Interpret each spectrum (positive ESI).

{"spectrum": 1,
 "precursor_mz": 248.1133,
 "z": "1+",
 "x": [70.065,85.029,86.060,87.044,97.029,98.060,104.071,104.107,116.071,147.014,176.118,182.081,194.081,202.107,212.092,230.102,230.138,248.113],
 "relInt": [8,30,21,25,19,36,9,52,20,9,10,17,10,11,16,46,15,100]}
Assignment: Ion formula C10H18NO6+; adduct and structure open. Eluted at 0.4 min.
Annotated peaks: 248.113: C10H18NO6+ precursor; 230.102: C10H16NO5+ (H2O lost); 212.092: C10H14NO4+ (2 H2O lost); 202.107: C9H16NO4+ (CH2O2 lost); 194.081: C10H12NO3+ (3 H2O lost); 182.081: C9H12NO3+ (CH6O3 lost); 116.071: C5H10NO2+; 104.107: C5H14NO+; 104.071: C4H10NO2+; 98.060: C5H8NO+; 97.029: C5H5O2+; 87.044: C4H7O2+; 86.060: C4H8NO+; 85.029: C4H5O2+; 70.065: C4H8N+

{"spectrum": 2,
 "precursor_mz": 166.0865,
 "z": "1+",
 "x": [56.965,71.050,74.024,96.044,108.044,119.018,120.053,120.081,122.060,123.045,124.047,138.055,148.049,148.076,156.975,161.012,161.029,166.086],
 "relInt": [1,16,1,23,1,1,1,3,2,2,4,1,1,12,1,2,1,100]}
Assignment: Ion formula C9H12NO2+; adduct and structure open. Eluted at 0.4 min.
Annotated peaks: 166.086: C9H12NO2+ precursor; 148.076: C9H10NO+ (H2O lost); 138.055: C7H8NO2+ (C2H4 lost); 123.045: C7H7O2+ (C2H5N lost); 122.060: C7H8NO+ (C2H4O lost); 120.081: C8H10N+ (CH2O2 lost); 96.044: C5H6NO+ (C4H6O lost); 74.024: C2H4NO2+ (C7H8 lost); 71.050: C4H7O+ (C5H5NO lost)

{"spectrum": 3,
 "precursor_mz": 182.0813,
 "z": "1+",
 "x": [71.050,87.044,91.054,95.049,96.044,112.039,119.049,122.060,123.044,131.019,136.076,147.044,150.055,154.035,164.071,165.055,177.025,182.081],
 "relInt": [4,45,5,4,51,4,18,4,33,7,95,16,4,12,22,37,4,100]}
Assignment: Ion formula C9H12NO3+; adduct and structure open. Likely class: Carboxylic acids and derivatives. Eluted at 0.4 min.
Annotated peaks: 182.081: C9H12NO3+ precursor; 165.055: C9H9O3+ (NH3 lost); 164.071: C9H10NO2+ (H2O lost); 150.055: C8H8NO2+ (CH4O lost); 147.044: C9H7O2+ (H2O + NH3 lost); 136.076: C8H10NO+ (CH2O2 lost); 123.044: C7H7O2+ (C2H5NO lost); 122.060: C7H8NO+ (C2H4O2 lost); 119.049: C8H7O+ (CH5NO2 lost); 112.039: C5H6NO2+ (C4H6O lost); 96.044: C5H6NO+ (C4H6O2 lost); 91.054: C7H7+ (C2H5NO3 lost); 87.044: C4H7O2+ (C5H5NO lost)

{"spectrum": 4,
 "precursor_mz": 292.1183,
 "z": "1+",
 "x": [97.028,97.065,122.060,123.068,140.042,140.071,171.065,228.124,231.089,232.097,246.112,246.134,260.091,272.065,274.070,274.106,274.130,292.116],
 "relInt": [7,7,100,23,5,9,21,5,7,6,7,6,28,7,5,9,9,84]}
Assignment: Unknown. Eluted at 0.4 min.

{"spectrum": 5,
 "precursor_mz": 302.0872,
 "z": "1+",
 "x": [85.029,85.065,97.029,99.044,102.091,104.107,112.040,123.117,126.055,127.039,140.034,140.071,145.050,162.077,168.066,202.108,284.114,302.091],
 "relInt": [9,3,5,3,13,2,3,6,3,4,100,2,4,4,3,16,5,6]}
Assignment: Ion formula C12H16NO8+; adduct and structure open. Eluted at 0.4 min.
Annotated peaks: 302.091: C12H16NO8+ precursor; 202.108: C9H16NO4+ (C3O4 lost); 145.050: C6H9O4+; 140.034: C6H6NO3+; 127.039: C6H7O3+; 123.117: C9H15+; 102.091: C5H12NO+; 97.029: C5H5O2+; 85.029: C4H5O2+

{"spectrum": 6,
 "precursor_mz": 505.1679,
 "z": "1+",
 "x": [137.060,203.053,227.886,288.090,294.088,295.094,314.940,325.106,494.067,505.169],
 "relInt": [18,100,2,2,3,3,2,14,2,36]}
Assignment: Level 2: Hovetrichoside A | C23H30O11 | [M+Na]+ | COc1cc(C(CO)C(OC2OC(CO)C(O)C(O)C2O)c2ccc(O)c(OC)c2)ccc1O No standard was run, so an isomer is possible. Eluted at 1.5 min.
Annotated peaks: 505.169: C23H30NaO11+ precursor; 325.106: C17H18NaO5+; 295.094: C16H16NaO4+; 203.053: C6H12NaO6+; 137.060: C8H9O2+

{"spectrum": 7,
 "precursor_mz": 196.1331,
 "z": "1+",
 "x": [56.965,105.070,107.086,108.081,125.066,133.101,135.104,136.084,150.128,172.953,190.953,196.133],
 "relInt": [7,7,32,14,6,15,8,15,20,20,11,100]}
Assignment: Ion formula C11H18NO2+; adduct and structure open. Eluted at 1.5 min.
Annotated peaks: 196.133: C11H18NO2+ precursor; 150.128: C10H16N+ (CH2O2 lost); 135.104: C9H13N+•; 133.101: C10H13+ (CH5NO2 lost); 108.081: C7H10N+ (C4H8O2 lost); 107.086: C8H11+ (C3H7NO2 lost); 105.070: C8H9+ (C3H9NO2 lost)

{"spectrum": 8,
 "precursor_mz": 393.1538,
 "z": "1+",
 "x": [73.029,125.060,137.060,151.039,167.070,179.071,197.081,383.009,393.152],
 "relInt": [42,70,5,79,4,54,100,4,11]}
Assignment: Ion formula C20H25O8+; adduct and structure open. Eluted at 2.4 min.
Annotated peaks: 393.152: C20H25O8+ precursor; 197.081: C10H13O4+; 179.071: C10H11O3+; 167.070: C9H11O3+; 151.039: C8H7O3+; 137.060: C8H9O2+; 125.060: C7H9O2+; 73.029: C3H5O2+

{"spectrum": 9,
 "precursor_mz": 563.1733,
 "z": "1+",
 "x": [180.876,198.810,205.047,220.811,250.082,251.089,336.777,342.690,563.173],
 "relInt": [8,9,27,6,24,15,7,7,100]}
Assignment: C25H32NaO13+; most likely C25H32O13 as [M+Na]+. No structure assigned. Eluted at 2.5 min.
Annotated peaks: 563.173: C25H32NaO13+ precursor; 251.089: C11H16NaO5+; 250.082: C11H15NaO5+•; 205.047: C9H10NaO4+

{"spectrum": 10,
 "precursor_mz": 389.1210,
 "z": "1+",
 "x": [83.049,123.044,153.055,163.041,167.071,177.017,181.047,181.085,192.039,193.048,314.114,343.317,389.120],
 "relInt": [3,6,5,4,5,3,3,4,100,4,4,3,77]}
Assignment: C18H22NaO8+; most likely C18H22O8 as [M+Na]+. No structure assigned. Eluted at 2.7 min.
Possible structures for C18H22O8 [M+Na]+ (probability): COc1cc(C(O)C(CO)Oc2c(OC)cc(O)cc2OC)ccc1O (14%); COc1cc(C(O)COc2c(OC)cc(O)cc2OC)cc(OC)c1O (in silico) (3%); none of these (83%)
Annotated peaks: 389.120: C18H22NaO8+ precursor; 193.048: C8H10NaO4+; 192.039: C8H9NaO4+•; 181.085: C10H13O3+; 167.071: C9H11O3+; 153.055: C8H9O3+; 123.044: C7H7O2+

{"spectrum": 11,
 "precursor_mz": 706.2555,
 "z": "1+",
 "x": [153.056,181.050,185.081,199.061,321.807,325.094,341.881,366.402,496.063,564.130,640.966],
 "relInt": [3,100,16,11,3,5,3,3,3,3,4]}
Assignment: C30H44NO18+; most likely C30H40O18 as [M+NH4]+. No structure assigned. Eluted at 2.7 min.
Annotated peaks: 199.061: C9H11O5+; 185.081: C9H13O4+; 181.050: C9H9O4+

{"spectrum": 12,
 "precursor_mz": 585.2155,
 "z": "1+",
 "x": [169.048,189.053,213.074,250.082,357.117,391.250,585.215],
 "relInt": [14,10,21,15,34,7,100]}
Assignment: C25H38NaO14+; most likely C25H38O14 as [M+Na]+. No structure assigned. Eluted at 2.8 min.
Possible structures for C25H38O14 [M+Na]+ (probability): CCOC(=O)CC(C)(O)CC(=O)OCC1OC(Oc2c(OC)cc(CC(O)CO)cc2OC)C(O)C(O)C1O (in silico) (18%); none of these (82%)
Annotated peaks: 585.215: C25H38NaO14+ precursor; 357.117: C14H22NaO9+; 250.082: C11H15NaO5+•; 213.074: C8H14NaO5+; 189.053: C9H10NaO3+; 169.048: C6H10NaO4+

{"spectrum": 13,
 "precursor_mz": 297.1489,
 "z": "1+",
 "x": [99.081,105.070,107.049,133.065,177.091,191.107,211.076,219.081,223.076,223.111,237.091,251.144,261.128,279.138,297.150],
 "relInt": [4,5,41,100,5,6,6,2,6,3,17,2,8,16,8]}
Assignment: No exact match. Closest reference: Enterolactone, O=C1OCC(Cc2cccc(O)c2)C1Cc1cccc(O)c1 ([M+H-H2O]+ 281.1172), shifted by +16.0313 (+CH4). Ion formula C19H21O3+. The formula is firmer than the structure. Eluted at 3.0 min.
Annotated peaks: 297.150: C19H21O3+ precursor; 279.138: C19H19O2+ (H2O lost); 261.128: C19H17O+ (2 H2O lost); 251.144: C18H19O+ (CH2O2 lost); 133.065: C9H9O+; 107.049: C7H7O+; 105.070: C8H9+

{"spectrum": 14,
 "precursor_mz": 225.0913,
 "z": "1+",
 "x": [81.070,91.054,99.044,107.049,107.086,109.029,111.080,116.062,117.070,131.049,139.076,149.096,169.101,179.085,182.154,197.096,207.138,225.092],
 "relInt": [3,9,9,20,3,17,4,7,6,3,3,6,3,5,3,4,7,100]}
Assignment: Ion formula C15H13O2+; adduct and structure open. Eluted at 3.1 min.
Annotated peaks: 225.092: C15H13O2+ precursor; 197.096: C14H13O+ (CO lost); 179.085: C14H11+ (CH2O2 lost); 169.101: C13H13+ (C2O2 lost); 131.049: C9H7O+ (C6H6O lost); 117.070: C9H9+; 116.062: C9H8+•; 109.029: C6H5O2+; 107.049: C7H7O+; 99.044: C5H7O2+; 91.054: C7H7+

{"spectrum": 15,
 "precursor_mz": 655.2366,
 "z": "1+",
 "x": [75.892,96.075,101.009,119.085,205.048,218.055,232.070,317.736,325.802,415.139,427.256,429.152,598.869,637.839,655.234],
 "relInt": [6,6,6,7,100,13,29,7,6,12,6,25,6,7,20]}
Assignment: C32H40NaO13+; most likely C32H40O13 as [M+Na]+. No structure assigned. Eluted at 3.2 min.
Possible structures for C32H40O13 [M+Na]+ (probability): COc1cc(C(O)C(CO)Oc2c(OC)cc(C(O)C(CO)Oc3c(OC)cc(C=CCO)cc3OC)cc2OC)ccc1O (in silico) (8%); COc1cc(C(O)C(CO)Oc2c(OC)cc(C=CCO)cc2OC)ccc1OC(CO)C(O)c1cc(OC)c(O)c(OC)c1 (in silico) (3%); none of these (89%)
Annotated peaks: 655.234: C32H40NaO13+ precursor; 429.152: C21H26NaO8+; 415.139: C22H23O8+; 232.070: C11H13NaO4+•; 218.055: C10H11NaO4+•; 205.048: C9H10NaO4+; 119.085: C9H11+

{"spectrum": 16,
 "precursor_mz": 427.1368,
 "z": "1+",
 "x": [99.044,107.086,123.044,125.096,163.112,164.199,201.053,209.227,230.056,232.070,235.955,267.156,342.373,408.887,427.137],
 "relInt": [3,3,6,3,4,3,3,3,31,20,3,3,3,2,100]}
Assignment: C21H24NaO8+; most likely C21H24O8 as [M+Na]+. No structure assigned. Eluted at 3.2 min.
Possible structures for C21H24O8 [M+Na]+ (probability): armaosigenin, COc1cc(C(O)C(CO)Oc2c(OC)cc(C=CC=O)cc2OC)ccc1O (6%); COC(=O)C=Cc1ccc(OC(CO)C(O)c2ccc(O)c(OC)c2)c(OC)c1 (4%); none of these (90%)
Annotated peaks: 427.137: C21H24NaO8+ precursor; 232.070: C11H13NaO4+•; 230.056: C11H11NaO4+•; 201.053: C10H10NaO3+; 163.112: C11H15O+; 125.096: C8H13O+; 123.044: C7H7O2+; 107.086: C8H11+; 99.044: C5H7O2+

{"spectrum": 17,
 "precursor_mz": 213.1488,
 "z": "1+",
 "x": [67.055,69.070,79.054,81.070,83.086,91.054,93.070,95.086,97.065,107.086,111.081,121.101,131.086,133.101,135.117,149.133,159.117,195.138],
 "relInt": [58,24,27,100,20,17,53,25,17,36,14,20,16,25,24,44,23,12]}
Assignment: Ion formula C12H21O3+; adduct and structure open. Eluted at 3.9 min.
Annotated peaks: 195.138: C12H19O2+ (H2O lost); 159.117: C12H15+ (3 H2O lost); 149.133: C11H17+ (CH2O2 + H2O lost); 135.117: C10H15+ (C2H6O3 lost); 133.101: C10H13+ (C2H8O3 lost); 131.086: C10H11+ (C2H10O3 lost); 121.101: C9H13+ (C3H8O3 lost); 111.081: C7H11O+; 107.086: C8H11+; 97.065: C6H9O+; 95.086: C7H11+; 93.070: C7H9+; 91.054: C7H7+; 83.086: C6H11+; 81.070: C6H9+; 79.054: C6H7+; 69.070: C5H9+; 67.055: C5H7+

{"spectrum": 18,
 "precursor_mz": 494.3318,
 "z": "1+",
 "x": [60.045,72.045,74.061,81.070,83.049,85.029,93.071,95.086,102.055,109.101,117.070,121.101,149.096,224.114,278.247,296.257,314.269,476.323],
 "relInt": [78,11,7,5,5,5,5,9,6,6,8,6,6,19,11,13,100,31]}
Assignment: C24H48NO9+; most likely C24H47NO9 as [M+H]+. No structure assigned. Eluted at 3.9 min.
Annotated peaks: 476.323: C24H46NO8+ (H2O lost); 314.269: C18H36NO3+; 224.114: C8H18NO6+; 149.096: C10H13O+; 121.101: C9H13+; 117.070: C9H9+; 109.101: C8H13+; 102.055: C4H8NO2+; 95.086: C7H11+; 93.071: C7H9+; 85.029: C4H5O2+; 83.049: C5H7O+; 81.070: C6H9+; 74.061: C3H8NO+; 72.045: C3H6NO+; 60.045: C2H6NO+

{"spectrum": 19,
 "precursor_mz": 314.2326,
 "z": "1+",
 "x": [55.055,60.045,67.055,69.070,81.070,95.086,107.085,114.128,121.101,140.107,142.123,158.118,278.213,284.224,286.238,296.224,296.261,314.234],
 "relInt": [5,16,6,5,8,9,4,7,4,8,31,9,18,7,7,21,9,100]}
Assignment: Ion formula C17H32NO4+; adduct and structure open. Eluted at 4.1 min.
Annotated peaks: 314.234: C17H32NO4+ precursor; 286.238: C16H32NO3+ (CO lost); 158.118: C8H16NO2+; 142.123: C8H16NO+; 140.107: C8H14NO+; 121.101: C9H13+; 114.128: C7H16N+; 107.085: C8H11+; 95.086: C7H11+; 81.070: C6H9+; 69.070: C5H9+; 67.055: C5H7+; 60.045: C2H6NO+; 55.055: C4H7+

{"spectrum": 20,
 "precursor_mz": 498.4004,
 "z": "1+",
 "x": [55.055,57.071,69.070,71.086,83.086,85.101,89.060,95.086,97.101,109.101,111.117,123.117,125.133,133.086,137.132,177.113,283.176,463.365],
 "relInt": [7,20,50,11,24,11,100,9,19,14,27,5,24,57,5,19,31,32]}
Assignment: C25H56NO8+; most likely C25H52O8 as [M+NH4]+. No structure assigned. Eluted at 4.4 min.
Possible structures for C25H52O8 [M+NH4]+ (probability): CCCCCCCCCCCC(O)COCCOCCOCCOCCOCCOCCO (in silico) (8%); CCCCCCCCCCC(O)CCOCCOCCOCCOCCOCCOCCO (in silico) (5%); none of these (87%)
Annotated peaks: 463.365: C25H51O7+ (H2O + NH3 lost); 283.176: C12H27O7+; 177.113: C8H17O4+; 137.132: C10H17+; 133.086: C6H13O3+; 125.133: C9H17+; 123.117: C9H15+; 111.117: C8H15+; 109.101: C8H13+; 97.101: C7H13+; 95.086: C7H11+; 89.060: C4H9O2+; 85.101: C6H13+; 83.086: C6H11+; 71.086: C5H11+; 69.070: C5H9+; 57.071: C4H9+; 55.055: C4H7+

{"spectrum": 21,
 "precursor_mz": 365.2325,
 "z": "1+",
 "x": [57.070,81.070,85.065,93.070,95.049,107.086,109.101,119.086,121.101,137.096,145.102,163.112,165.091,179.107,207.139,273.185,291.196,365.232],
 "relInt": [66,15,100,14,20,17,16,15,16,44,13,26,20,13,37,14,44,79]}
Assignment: Ion formula probably C21H33O5+. Another ion of the same compound would help confirm this. Eluted at 4.5 min.
Annotated peaks: 365.232: C21H33O5+ precursor; 291.196: C18H27O3+ (C3H6O2 lost); 273.185: C18H25O2+ (C3H8O3 lost); 207.139: C13H19O2+; 179.107: C11H15O2+; 165.091: C10H13O2+; 163.112: C11H15O+; 145.102: C11H13+; 137.096: C9H13O+; 121.101: C9H13+; 119.086: C9H11+; 109.101: C8H13+; 107.086: C8H11+; 95.049: C6H7O+; 93.070: C7H9+; 85.065: C5H9O+; 81.070: C6H9+; 57.070: C4H9+

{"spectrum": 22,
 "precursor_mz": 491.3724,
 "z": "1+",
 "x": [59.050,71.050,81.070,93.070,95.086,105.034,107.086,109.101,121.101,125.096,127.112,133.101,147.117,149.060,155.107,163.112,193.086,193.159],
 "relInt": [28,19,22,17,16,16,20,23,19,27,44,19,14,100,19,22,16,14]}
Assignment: Ion formula probably C30H51O5+. Eluted at 4.6 min.
Annotated peaks: 193.159: C13H21O+; 193.086: C11H13O3+; 163.112: C11H15O+; 155.107: C9H15O2+; 149.060: C9H9O2+; 147.117: C11H15+; 133.101: C10H13+; 127.112: C8H15O+; 125.096: C8H13O+; 121.101: C9H13+; 109.101: C8H13+; 107.086: C8H11+; 105.034: C7H5O+; 95.086: C7H11+; 93.070: C7H9+; 81.070: C6H9+; 71.050: C4H7O+; 59.050: C3H7O+

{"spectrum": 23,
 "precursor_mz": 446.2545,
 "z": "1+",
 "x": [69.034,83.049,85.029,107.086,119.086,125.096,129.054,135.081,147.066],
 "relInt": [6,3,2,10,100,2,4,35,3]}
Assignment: C25H36NO6+; most likely C25H32O6 as [M+NH4]+. No structure assigned. Eluted at 4.7 min.
Possible structures for C25H32O6 [M+NH4]+ (probability): Cc1ccc(C2OC(C(O)CO)C3OC(c4ccc(C)c(C)c4)OC(C)C3O2)cc1C (13%); Cc1ccc(C2OC3COC(c4ccc(C(C)C)cc4)OC3C(C(O)CO)O2)cc1C (9%); Cc1ccc(C2OCC3OC(c4ccc(C(C)C)cc4)OC(C(O)CO)C3O2)cc1C (5%); none of these (73%)
Annotated peaks: 135.081: C9H11O+; 119.086: C9H11+; 107.086: C8H11+; 69.034: C4H5O+

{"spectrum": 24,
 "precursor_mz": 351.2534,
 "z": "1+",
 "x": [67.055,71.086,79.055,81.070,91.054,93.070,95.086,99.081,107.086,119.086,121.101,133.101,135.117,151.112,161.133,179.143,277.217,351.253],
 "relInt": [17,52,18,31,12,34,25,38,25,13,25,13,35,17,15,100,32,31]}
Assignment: Ion formula C21H35O4+; adduct and structure open. Eluted at 5.1 min.
Annotated peaks: 351.253: C21H35O4+ precursor; 277.217: C18H29O2+ (C3H6O2 lost); 179.143: C12H19O+; 161.133: C12H17+; 151.112: C10H15O+; 135.117: C10H15+; 133.101: C10H13+; 121.101: C9H13+; 119.086: C9H11+; 107.086: C8H11+; 99.081: C6H11O+; 95.086: C7H11+; 93.070: C7H9+; 91.054: C7H7+; 81.070: C6H9+; 79.055: C6H7+; 71.086: C5H11+; 67.055: C5H7+

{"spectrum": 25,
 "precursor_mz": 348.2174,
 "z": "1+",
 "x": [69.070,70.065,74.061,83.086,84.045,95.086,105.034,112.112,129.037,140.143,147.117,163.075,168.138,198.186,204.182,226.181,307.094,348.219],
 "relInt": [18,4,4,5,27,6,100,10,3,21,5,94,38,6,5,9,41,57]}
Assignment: Ion formula C20H30NO4+; adduct and structure open. Eluted at 5.2 min.
Annotated peaks: 348.219: C20H30NO4+ precursor; 226.181: C13H24NO2+; 198.186: C12H24NO+; 168.138: C10H18NO+; 163.075: C10H11O2+; 147.117: C11H15+; 140.143: C9H18N+; 112.112: C7H14N+; 105.034: C7H5O+; 95.086: C7H11+; 84.045: C4H6NO+; 83.086: C6H11+; 70.065: C4H8N+; 69.070: C5H9+

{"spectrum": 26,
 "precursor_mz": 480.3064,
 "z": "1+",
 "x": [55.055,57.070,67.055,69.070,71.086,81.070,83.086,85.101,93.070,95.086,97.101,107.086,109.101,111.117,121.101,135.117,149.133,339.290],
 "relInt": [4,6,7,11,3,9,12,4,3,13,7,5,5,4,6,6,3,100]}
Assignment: Ion formula C23H47NO7P+; adduct and structure open. Likely class: Glycerophospholipids. Eluted at 5.3 min.
Annotated peaks: 339.290: C21H39O3+; 135.117: C10H15+; 121.101: C9H13+; 109.101: C8H13+; 107.086: C8H11+; 97.101: C7H13+; 95.086: C7H11+; 83.086: C6H11+; 81.070: C6H9+; 69.070: C5H9+; 67.055: C5H7+; 57.070: C4H9+

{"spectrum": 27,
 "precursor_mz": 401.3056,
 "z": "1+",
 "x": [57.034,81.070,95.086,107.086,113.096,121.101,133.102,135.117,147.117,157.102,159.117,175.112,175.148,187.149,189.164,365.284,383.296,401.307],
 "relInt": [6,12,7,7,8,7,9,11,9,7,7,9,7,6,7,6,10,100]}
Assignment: Level 3: related to the [M+H-H2O]+ ion of Obeticholic acid, CCC1C(O)C2C3CCC(C(C)CCC(=O)O)C3(C)CCC2C2(C)CCC(O)CC12, with -H2 (-2.0157 Da). That gives C26H41O3+. Treat the relationship as a lead only. Eluted at 5.3 min.
Annotated peaks: 401.307: C26H41O3+ precursor; 189.164: C14H21+; 187.149: C14H19+; 175.148: C13H19+; 175.112: C12H15O+; 159.117: C12H15+; 157.102: C12H13+; 147.117: C11H15+; 135.117: C10H15+; 133.102: C10H13+; 121.101: C9H13+; 107.086: C8H11+; 95.086: C7H11+; 81.070: C6H9+

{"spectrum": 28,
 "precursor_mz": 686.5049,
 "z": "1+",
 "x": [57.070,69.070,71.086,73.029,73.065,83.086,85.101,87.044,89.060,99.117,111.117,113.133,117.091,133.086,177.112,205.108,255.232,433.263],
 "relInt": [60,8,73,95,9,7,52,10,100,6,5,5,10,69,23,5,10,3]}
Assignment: C34H72NO12+; most likely C34H68O12 as [M+NH4]+. No structure assigned. Eluted at 6.1 min.
Possible structures for C34H68O12 [M+NH4]+ (probability): CCCCCCCCCCCCCOCCOCCOCCOCCOCCOCCOCCOCCOCCOCCC(=O)O (17%); CCCCCCCCCCCCCOCCOCCOCCOCCOCCOCCOCCOCCOCCOCCOC=O (in silico) (12%); none of these (71%)
Annotated peaks: 255.232: C16H31O2+; 205.108: C9H17O5+; 177.112: C8H17O4+; 133.086: C6H13O3+; 117.091: C6H13O2+; 113.133: C8H17+; 111.117: C8H15+; 99.117: C7H15+; 89.060: C4H9O2+; 87.044: C4H7O2+; 85.101: C6H13+; 83.086: C6H11+; 73.065: C4H9O+; 73.029: C3H5O2+; 71.086: C5H11+; 69.070: C5H9+; 57.070: C4H9+

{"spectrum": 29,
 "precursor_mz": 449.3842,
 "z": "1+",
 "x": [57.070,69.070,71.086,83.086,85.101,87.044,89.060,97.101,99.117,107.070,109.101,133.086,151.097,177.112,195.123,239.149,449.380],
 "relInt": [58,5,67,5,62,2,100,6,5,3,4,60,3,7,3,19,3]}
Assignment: Ion formula C25H53O6+; adduct and structure open. Eluted at 6.3 min.
Annotated peaks: 449.380: C25H53O6+ precursor; 239.149: C10H23O6+; 99.117: C7H15+; 97.101: C7H13+; 85.101: C6H13+; 83.086: C6H11+; 71.086: C5H11+; 69.070: C5H9+; 57.070: C4H9+

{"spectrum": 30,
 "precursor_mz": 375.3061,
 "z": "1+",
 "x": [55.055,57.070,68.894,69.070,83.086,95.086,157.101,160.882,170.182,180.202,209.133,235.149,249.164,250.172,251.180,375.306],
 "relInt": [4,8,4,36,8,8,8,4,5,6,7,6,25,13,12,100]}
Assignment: Ion formula C28H39+; adduct and structure open. Eluted at 6.4 min.
Annotated peaks: 375.306: C28H39+ precursor; 251.180: C19H23+; 250.172: C19H22+•; 249.164: C19H21+; 235.149: C18H19+; 209.133: C16H17+; 157.101: C12H13+; 95.086: C7H11+; 83.086: C6H11+; 69.070: C5H9+; 57.070: C4H9+; 55.055: C4H7+

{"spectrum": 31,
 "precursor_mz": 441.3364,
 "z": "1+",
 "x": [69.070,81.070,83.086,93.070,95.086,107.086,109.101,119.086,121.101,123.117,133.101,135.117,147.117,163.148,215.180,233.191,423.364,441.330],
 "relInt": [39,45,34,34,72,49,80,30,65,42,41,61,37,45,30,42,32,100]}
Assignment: Level 3: related to the [M+H-H2O]+ ion of Beta-Boswellic acid, CC1CCC2(C)CCC3(C)C(=CCC4C5(C)CCC(O)C(C)(C(=O)O)C5CCC43C)C2C1C, with +O -CH2 (+1.9793 Da). That gives C29H45O3+. The link is tentative. Eluted at 6.8 min.
Annotated peaks: 233.191: C16H25O+; 215.180: C16H23+; 163.148: C12H19+; 147.117: C11H15+; 135.117: C10H15+; 133.101: C10H13+; 123.117: C9H15+; 121.101: C9H13+; 119.086: C9H11+; 109.101: C8H13+; 107.086: C8H11+; 95.086: C7H11+; 93.070: C7H9+; 83.086: C6H11+; 81.070: C6H9+; 69.070: C5H9+

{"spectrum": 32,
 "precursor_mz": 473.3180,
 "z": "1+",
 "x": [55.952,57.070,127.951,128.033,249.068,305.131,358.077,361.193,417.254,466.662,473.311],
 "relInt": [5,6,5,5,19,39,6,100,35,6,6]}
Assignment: C29H46O3P+; most likely C29H45O3P as [M+H]+. No structure assigned. Eluted at 7.2 min.
Possible structures for C29H45O3P [M+H]+ (probability): CC(C)(C)c1ccc(OP(C)(=O)Oc2ccc(C(C)(C)C)cc2C(C)(C)C)c(C(C)(C)C)c1 (25%); bis(2,4-ditert-butylphenyl) methyl phosphite, COP(Oc1ccc(C(C)(C)C)cc1C(C)(C)C)Oc1ccc(C(C)(C)C)cc1C(C)(C)C (14%); Cc1cc(C(C)(C)C)c(OP(O)Oc2ccc(C(C)(C)C)cc2C(C)(C)C)c(C(C)(C)C)c1 (11%); none of these (50%)
Annotated peaks: 417.254: C25H38O3P+ (C4H8 lost); 361.193: C21H30O3P+; 305.131: C17H22O3P+; 249.068: C13H14O3P+; 57.070: C4H9+

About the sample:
Organism: Homo sapiens
Acquired on: Q Exactive
Study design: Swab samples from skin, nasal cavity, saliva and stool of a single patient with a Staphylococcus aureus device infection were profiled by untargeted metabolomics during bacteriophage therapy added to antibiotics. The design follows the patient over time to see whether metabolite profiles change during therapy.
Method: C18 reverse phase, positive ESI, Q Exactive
Time: day 11
Clinical group: Staphylococcus aureus device infection
Extract: ethanol-water (1:1)
Treatment: bacteriophage therapy with antibiotics
Material: skin swab
Data set: Bacteriophage
